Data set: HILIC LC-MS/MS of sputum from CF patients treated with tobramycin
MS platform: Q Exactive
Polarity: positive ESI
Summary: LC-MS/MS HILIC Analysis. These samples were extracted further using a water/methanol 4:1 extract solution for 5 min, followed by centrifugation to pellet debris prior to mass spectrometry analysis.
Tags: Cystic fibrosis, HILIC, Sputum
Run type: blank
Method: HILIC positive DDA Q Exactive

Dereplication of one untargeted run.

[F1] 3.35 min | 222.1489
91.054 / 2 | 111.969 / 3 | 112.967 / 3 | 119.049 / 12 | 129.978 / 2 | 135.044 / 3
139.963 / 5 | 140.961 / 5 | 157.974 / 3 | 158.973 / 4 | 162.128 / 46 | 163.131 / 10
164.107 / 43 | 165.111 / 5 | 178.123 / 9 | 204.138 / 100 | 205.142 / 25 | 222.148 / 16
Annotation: The ion is C13H20NO2+.
Fragment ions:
- 222.148: C13H20NO2+ precursor
- 204.138: C13H18NO+
- 178.123: C11H16NO+
- 164.107: C10H14NO+
- 162.128: C11H16N+
- 119.049: C8H7O+

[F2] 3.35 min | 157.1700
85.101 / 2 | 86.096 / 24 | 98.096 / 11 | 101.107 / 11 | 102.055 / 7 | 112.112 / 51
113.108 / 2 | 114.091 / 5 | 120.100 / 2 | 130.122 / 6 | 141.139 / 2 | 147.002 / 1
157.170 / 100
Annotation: The ion is C9H21N2+.
Fragment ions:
- 157.170: C9H21N2+ precursor
- 112.112: C7H14N+
- 101.107: C5H13N2+
- 98.096: C6H12N+
- 86.096: C5H12N+
- 85.101: C6H13+

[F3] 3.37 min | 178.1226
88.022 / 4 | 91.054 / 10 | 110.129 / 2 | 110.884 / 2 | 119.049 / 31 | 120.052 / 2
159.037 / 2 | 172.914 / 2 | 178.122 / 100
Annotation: The ion is C11H16NO+.
Fragment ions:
- 178.122: C11H16NO+ precursor
- 119.049: C8H7O+
- 91.054: C7H7+

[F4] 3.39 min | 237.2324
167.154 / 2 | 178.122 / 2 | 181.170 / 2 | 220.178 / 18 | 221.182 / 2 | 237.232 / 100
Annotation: No confident match or formula.

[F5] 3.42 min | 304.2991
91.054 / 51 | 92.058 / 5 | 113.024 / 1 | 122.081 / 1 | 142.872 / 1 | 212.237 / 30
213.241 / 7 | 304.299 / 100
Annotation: [M]+ of C21H38N: Benzododecinium, CCCCCCCCCCCC[N+](C)(C)Cc1ccccc1, or an isomer much like it. Class: Benzene and substituted derivatives.
Structure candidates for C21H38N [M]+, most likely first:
- Benzododecinium, CCCCCCCCCCCC[N+](C)(C)Cc1ccccc1 0.95
- not listed 0.05
Fragment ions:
- 304.299: C21H38N+ precursor
- 212.237: C14H30N+
- 91.054: C7H7+

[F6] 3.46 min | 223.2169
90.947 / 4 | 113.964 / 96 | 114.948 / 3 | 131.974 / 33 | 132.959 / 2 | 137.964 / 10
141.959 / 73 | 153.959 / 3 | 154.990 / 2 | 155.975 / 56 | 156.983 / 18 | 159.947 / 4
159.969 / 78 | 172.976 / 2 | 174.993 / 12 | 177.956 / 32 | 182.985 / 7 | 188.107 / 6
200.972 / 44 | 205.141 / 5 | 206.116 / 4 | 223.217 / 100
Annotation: Unassigned.

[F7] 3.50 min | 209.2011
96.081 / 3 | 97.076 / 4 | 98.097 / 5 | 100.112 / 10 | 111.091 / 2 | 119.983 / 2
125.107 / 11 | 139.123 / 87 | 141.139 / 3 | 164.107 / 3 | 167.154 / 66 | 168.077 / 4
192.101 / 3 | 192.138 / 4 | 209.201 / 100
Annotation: The ion is C13H25N2+.
Fragment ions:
- 209.201: C13H25N2+ precursor
- 167.154: C10H19N2+
- 139.123: C8H15N2+
- 125.107: C7H13N2+
- 100.112: C6H14N+
- 98.097: C6H12N+
- 97.076: C5H9N2+

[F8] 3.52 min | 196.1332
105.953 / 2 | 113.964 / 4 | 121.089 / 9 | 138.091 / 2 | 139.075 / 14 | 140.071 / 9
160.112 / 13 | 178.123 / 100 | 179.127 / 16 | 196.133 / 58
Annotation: The ion is C11H18NO2+.
Fragment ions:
- 196.133: C11H18NO2+ precursor
- 178.123: C11H16NO+
- 160.112: C11H14N+
- 140.071: C7H10NO2+
- 139.075: C8H11O2+

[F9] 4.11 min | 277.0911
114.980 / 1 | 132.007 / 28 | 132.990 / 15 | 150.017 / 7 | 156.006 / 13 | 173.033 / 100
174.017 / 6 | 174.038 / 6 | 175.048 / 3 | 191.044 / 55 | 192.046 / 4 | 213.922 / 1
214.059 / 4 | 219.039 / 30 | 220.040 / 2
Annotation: Unassigned.

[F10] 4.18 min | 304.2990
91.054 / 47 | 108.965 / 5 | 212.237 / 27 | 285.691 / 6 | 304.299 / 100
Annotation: The ion is C21H38N+. Class: Benzene and substituted derivatives.
Fragment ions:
- 304.299: C21H38N+ precursor
- 212.237: C14H30N+
- 91.054: C7H7+

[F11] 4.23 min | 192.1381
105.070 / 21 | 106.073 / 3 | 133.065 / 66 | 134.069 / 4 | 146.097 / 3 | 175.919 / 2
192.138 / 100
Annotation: The ion is C12H18NO+.
Structure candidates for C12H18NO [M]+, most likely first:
- trimethyl-[2-(4-methylphenyl)-2-oxoethyl]azanium, Cc1ccc(C(=O)C[N+](C)(C)C)cc1 0.22
- not listed 0.78
Fragment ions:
- 192.138: C12H18NO+ precursor
- 146.097: C10H12N+
- 133.065: C9H9O+
- 105.070: C8H9+

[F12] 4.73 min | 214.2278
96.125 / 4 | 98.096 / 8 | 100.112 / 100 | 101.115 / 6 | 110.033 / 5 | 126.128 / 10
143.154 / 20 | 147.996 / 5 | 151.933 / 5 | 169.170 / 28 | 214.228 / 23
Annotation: Ion C12H28N3+, likely [M+H]+ of C12H27N3; structure open.
Fragment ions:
- 214.228: C12H28N3+ precursor
- 169.170: C10H21N2+
- 143.154: C8H19N2+
- 126.128: C8H16N+
- 100.112: C6H14N+
- 98.096: C6H12N+

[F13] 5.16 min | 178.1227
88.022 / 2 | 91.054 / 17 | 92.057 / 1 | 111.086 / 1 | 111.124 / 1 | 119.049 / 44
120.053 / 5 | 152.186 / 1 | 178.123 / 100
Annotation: The ion is C11H16NO+.
Fragment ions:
- 178.123: C11H16NO+ precursor
- 119.049: C8H7O+
- 91.054: C7H7+

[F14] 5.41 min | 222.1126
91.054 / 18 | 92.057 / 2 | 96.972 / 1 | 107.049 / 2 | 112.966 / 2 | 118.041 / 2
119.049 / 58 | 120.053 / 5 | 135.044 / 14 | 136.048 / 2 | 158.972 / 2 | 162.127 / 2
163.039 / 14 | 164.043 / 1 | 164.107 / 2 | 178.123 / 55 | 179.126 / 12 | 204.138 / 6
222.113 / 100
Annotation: The ion is C12H16NO3+.
Fragment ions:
- 222.113: C12H16NO3+ precursor
- 178.123: C11H16NO+
- 163.039: C9H7O3+
- 135.044: C8H7O2+
- 119.049: C8H7O+
- 91.054: C7H7+

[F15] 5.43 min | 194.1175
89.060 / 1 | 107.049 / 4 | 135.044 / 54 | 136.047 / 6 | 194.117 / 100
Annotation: The ion is C11H16NO2+.
Fragment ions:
- 194.117: C11H16NO2+ precursor
- 135.044: C8H7O2+
- 107.049: C7H7O+

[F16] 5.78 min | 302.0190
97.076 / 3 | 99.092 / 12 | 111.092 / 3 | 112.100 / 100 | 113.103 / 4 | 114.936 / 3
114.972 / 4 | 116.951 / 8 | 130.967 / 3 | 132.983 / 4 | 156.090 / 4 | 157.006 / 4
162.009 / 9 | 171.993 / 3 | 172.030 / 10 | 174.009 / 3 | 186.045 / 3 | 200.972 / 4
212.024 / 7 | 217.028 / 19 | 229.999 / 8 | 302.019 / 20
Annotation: Unknown.

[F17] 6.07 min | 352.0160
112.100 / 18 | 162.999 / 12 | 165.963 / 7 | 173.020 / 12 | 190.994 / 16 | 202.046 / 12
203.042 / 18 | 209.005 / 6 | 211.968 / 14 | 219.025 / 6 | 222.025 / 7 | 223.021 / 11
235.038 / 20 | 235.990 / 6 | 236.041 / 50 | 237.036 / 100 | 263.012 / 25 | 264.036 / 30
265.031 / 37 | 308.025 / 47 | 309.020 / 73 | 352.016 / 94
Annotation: Not annotated.

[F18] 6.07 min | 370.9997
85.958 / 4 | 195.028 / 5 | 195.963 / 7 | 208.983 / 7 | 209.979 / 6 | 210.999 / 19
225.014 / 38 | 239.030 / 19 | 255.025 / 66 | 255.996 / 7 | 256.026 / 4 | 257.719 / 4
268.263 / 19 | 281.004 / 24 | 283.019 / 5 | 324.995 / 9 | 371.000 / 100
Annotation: Not annotated.

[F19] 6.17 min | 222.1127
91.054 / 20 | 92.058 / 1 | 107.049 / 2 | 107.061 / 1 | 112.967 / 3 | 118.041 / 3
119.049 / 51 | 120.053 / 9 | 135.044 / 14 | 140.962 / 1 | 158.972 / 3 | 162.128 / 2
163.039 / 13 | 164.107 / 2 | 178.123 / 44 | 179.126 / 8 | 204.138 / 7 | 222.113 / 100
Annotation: The ion is C12H16NO3+.
Fragment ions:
- 222.113: C12H16NO3+ precursor
- 178.123: C11H16NO+
- 164.107: C10H14NO+
- 163.039: C9H7O3+
- 135.044: C8H7O2+
- 119.049: C8H7O+
- 91.054: C7H7+

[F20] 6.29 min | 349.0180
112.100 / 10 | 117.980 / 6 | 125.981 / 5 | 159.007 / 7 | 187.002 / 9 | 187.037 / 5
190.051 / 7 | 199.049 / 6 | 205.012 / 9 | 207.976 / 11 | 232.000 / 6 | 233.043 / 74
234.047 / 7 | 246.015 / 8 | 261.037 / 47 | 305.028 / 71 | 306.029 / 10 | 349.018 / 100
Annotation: Unassigned.

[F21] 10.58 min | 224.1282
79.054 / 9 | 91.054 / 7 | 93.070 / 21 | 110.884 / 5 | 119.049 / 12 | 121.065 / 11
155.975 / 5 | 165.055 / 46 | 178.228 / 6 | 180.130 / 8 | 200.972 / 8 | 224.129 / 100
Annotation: The ion is C12H18NO3+.
Fragment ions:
- 224.129: C12H18NO3+ precursor
- 165.055: C9H9O3+
- 121.065: C8H9O+
- 119.049: C8H7O+
- 93.070: C7H9+
- 91.054: C7H7+
- 79.054: C6H7+

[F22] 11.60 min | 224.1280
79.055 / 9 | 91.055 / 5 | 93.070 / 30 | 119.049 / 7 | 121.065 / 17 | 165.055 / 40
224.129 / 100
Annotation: The ion is C12H18NO3+.
Structure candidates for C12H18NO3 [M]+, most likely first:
- tyrosine betaine, C[N+](C)(C)C(Cc1ccc(O)cc1)C(=O)O 0.10
- C[N+](C)(C)CC(OC(=O)O)c1ccccc1 (in silico) 0.05
- not listed 0.85
Fragment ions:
- 224.129: C12H18NO3+ precursor
- 165.055: C9H9O3+
- 121.065: C8H9O+
- 119.049: C8H7O+
- 93.070: C7H9+
- 91.055: C7H7+
- 79.055: C6H7+

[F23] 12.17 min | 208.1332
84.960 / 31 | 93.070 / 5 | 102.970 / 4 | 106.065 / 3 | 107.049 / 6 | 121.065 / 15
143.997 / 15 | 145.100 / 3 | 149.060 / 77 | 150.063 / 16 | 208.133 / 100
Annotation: The ion is C12H18NO2+.
Structure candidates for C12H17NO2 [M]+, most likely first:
- Phenylalanine betaine, C[N+](C)(C)C(Cc1ccccc1)C(=O)[O-] 0.12
- not listed 0.88
Fragment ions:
- 208.133: C12H18NO2+ precursor
- 149.060: C9H9O2+
- 145.100: C11H13+
- 121.065: C8H9O+
- 107.049: C7H7O+
- 106.065: C7H8N+
- 93.070: C7H9+

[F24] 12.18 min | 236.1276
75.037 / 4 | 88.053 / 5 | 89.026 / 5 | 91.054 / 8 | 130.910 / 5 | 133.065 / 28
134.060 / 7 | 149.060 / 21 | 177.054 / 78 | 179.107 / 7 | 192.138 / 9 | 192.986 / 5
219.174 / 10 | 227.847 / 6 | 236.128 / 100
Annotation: The ion is C13H18NO3+.
Fragment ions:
- 236.128: C13H18NO3+ precursor
- 192.138: C12H18NO+
- 179.107: C11H15O2+
- 177.054: C10H9O3+
- 149.060: C9H9O2+
- 134.060: C8H8NO+
- 133.065: C9H9O+
- 91.054: C7H7+

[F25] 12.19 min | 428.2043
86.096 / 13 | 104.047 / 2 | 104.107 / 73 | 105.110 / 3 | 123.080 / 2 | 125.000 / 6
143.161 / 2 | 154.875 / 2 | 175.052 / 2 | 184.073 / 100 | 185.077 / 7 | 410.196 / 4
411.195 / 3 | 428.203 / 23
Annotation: [M+H]+ of LPC 9:1;O2, C17H34NO9P.
Fragment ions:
- 428.203: C17H35NO9P+ precursor
- 184.073: C5H15NO4P+
- 125.000: C2H6O4P+
- 104.107: C5H14NO+
- 86.096: C5H12N+
